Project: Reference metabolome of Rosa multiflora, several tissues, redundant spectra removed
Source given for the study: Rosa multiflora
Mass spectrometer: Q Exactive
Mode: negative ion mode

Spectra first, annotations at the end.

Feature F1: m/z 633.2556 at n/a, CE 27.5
above 25% of base peak | 149.0244 [C8H5O3-] / 150.0322 [C8H6O3-•] / 165.0556 [C9H9O3-] / 181.0507 [C9H9O4-] / 195.0662 [C10H11O4-] / 196.0739 [C10H12O4-•] / 211.0976 [C11H15O4-] / 373.1288 [C20H21O7-]
5-25% | 61.9883 / 122.0374 [C7H6O2-•] / 164.0477 [C9H8O3-•] / 165.0194 [C8H5O4-] / 169.0140 [C7H5O5-] / 179.0351 [C9H7O4-] / 180.0426 [C9H8O4-•] / 389.1602 [C21H25O7-] / 421.1507 [C21H25O9-] / 585.2337 [C31H37O11- (CH4O2 lost)]
Feature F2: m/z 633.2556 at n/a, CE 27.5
above 25% of base peak | 149.0244 [C8H5O3-] / 150.0322 [C8H6O3-•] / 165.0556 [C9H9O3-] / 181.0507 [C9H9O4-] / 195.0662 [C10H11O4-] / 196.0739 [C10H12O4-•] / 211.0976 [C11H15O4-] / 373.1288 [C20H21O7-]
5-25% | 61.9883 / 122.0374 [C7H6O2-•] / 164.0477 [C9H8O3-•] / 165.0194 [C8H5O4-] / 169.0140 [C7H5O5-] / 179.0351 [C9H7O4-] / 180.0426 [C9H8O4-•] / 389.1602 [C21H25O7-] / 421.1507 [C21H25O9-] / 585.2337 [C31H37O11- (CH4O2 lost)]
Feature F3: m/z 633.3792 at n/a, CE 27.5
above 25% of base peak | 117.0347 [C8H5O-] / 145.0295 [C9H5O2-] / 633.3791 [precursor]
5-25% | 119.0502 [C8H7O-]
below 5% | 121.0296 / 146.0331 / 163.0399 [C9H7O3-] / 589.3879
Feature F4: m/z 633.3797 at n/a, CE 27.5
above 25% of base peak | 117.0347 [C8H5O-] / 145.0295 [C9H5O2-] / 633.3792 [precursor]
5-25% | 119.0503 [C8H7O-]
below 5% | 146.0329 / 485.3281
Feature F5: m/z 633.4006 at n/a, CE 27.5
above 25% of base peak | 59.0138 [C2H3O2-]
5-25% | 145.0295 [C9H5O2-] / 300.9986 / 573.3797 [C34H53O7- (C2H4O2 lost)]
below 5% | 61.9883 / 78.9591 / 117.0346 / 119.0502

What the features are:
F1 (633.2556): Composition C32H41O13-; not identified further. Likely class: Dibenzylbutane lignans.
F2 (633.2556): Composition C32H41O13-; not identified further. Likely class: Dibenzylbutane lignans.
F3 (633.3792): C39H53O7-; most likely C39H54O7 as [M-H]-. No structure assigned.
Candidates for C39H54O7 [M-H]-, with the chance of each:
3-O-trans-p-coumaroyltormentic acid, CC1CCC2(C(=O)O)CCC3(C)C(=CCC4C5(C)CC(O)C(OC(=O)C=Cc6ccc(O)cc6)C(C)(C)C5CCC43C)C2C1(C)O 0.18
3-O-Coumaroylarjunolic acid, CC1(C)CCC2(C(=O)O)CCC3(C)C(=CCC4C5(C)CC(O)C(OC(=O)C=Cc6ccc(O)cc6)C(C)(CO)C5CCC43C)C2C1 0.04
CC12C=C3CC(=O)C4C(C)(COC(=O)C=Cc5ccc(O)cc5)C(O)CCC4(C)C3CCC1C1(C)CCC(O)C(C)(CO)C1CC2 0.03
other 0.75
F4 (633.3797): C39H53O7-; most likely C39H54O7 as [M-H]-. No structure assigned.
Candidates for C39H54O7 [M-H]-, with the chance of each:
3-O-trans-p-coumaroyltormentic acid, CC1CCC2(C(=O)O)CCC3(C)C(=CCC4C5(C)CC(O)C(OC(=O)C=Cc6ccc(O)cc6)C(C)(C)C5CCC43C)C2C1(C)O 0.18
3-O-Coumaroylarjunolic acid, CC1(C)CCC2(C(=O)O)CCC3(C)C(=CCC4C5(C)CC(O)C(OC(=O)C=Cc6ccc(O)cc6)C(C)(CO)C5CCC43C)C2C1 0.04
CC12C=C3CC(=O)C4C(C)(COC(=O)C=Cc5ccc(O)cc5)C(O)CCC4(C)C3CCC1C1(C)CCC(O)C(C)(CO)C1CC2 0.03
other 0.75
F5 (633.4006): Composition C36H57O9-; not identified further.
